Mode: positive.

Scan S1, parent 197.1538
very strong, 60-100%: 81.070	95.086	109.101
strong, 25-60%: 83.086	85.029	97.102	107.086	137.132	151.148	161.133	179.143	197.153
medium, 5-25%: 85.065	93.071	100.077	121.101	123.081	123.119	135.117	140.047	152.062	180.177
Composition C12H21O2+; not identified further. Confidence 0.98. tR 272 s.
Peak assignments: 81.070 = C6H9+; 83.086 = C6H11+; 85.029 = C4H5O2+; 85.065 = C5H9O+; 95.086 = C7H11+; 97.102 = C7H13+; 107.086 = C8H11+ (loss of C4H10O2); 109.101 = C8H13+ (loss of C4H8O2); 123.081 = C8H11O+ (loss of C4H10O); 135.117 = C10H15+ (loss of C2H6O2); 137.132 = C10H17+ (loss of C2H4O2); 151.148 = C11H19+ (loss of CH2O2); 161.133 = C12H17+ (loss of 2 H2O); 179.143 = C12H19O+ (loss of H2O); 197.153 = precursor

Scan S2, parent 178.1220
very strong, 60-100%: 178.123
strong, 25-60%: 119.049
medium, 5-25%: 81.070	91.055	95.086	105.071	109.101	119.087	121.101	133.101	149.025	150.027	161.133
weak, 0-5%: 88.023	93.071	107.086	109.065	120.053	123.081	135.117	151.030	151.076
Composition C11H16NO+; not identified further. Confidence 0.98. tR 265 s.
Peak assignments: 81.070 = C6H9+ (loss of C5H7NO); 91.055 = C7H7+ (loss of C4H9NO); 95.086 = C7H11+ (loss of C4H5NO); 107.086 = C8H11+ (loss of C3H5NO); 109.065 = C7H9O+ (loss of C4H7N); 109.101 = C8H13+ (loss of C3H3NO); 119.049 = C8H7O+ (loss of C3H9N); 123.081 = C8H11O+ (loss of C3H5N); 133.101 = C10H13+ (loss of CH3NO); 135.117 = C10H15+ (loss of HNCO); 178.123 = precursor

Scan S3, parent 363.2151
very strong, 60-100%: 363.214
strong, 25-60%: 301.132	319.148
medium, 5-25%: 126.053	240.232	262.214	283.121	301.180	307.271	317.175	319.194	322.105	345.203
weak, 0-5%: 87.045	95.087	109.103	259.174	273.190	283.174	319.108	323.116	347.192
Unassigned. tR 258 s.

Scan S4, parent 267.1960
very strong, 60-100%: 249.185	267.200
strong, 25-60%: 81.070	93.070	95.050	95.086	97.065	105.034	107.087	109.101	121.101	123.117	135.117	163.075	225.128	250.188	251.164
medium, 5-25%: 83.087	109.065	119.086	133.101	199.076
Composition C16H27O3+; not identified further. Confidence 0.99. tR 272 s.
Peak assignments: 81.070 = C6H9+; 93.070 = C7H9+; 95.050 = C6H7O+; 95.086 = C7H11+; 97.065 = C6H9O+; 105.034 = C7H5O+; 109.065 = C7H9O+; 109.101 = C8H13+; 119.086 = C9H11+; 123.117 = C9H15+; 133.101 = C10H13+; 135.117 = C10H15+; 249.185 = C16H25O2+ (loss of H2O); 251.164 = C15H23O3+ (loss of CH4)

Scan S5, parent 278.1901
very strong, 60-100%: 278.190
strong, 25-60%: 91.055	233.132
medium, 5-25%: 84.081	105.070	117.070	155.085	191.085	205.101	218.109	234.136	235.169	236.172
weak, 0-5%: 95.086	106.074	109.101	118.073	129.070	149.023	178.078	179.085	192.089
Composition C20H24N+; not identified further. Likely class: Dibenzocycloheptenes. Confidence 1.00. tR 269 s.
Peak assignments: 84.081 = C5H10N+; 91.055 = C7H7+; 95.086 = C7H11+; 105.070 = C8H9+; 109.101 = C8H13+; 117.070 = C9H9+; 129.070 = C10H9+; 155.085 = C12H11+; 179.085 = C14H11+ (loss of C6H13N); 191.085 = C15H11+ (loss of C5H13N); 205.101 = C16H13+ (loss of C4H11N); 218.109 = C17H14+•; 233.132 = C18H17+ (loss of C2H7N); 278.190 = precursor

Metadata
Instrument: Orbitrap (Q-Exactive)
Preparation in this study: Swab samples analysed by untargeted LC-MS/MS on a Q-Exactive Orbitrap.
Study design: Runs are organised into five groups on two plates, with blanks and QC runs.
Run type: pooled QC
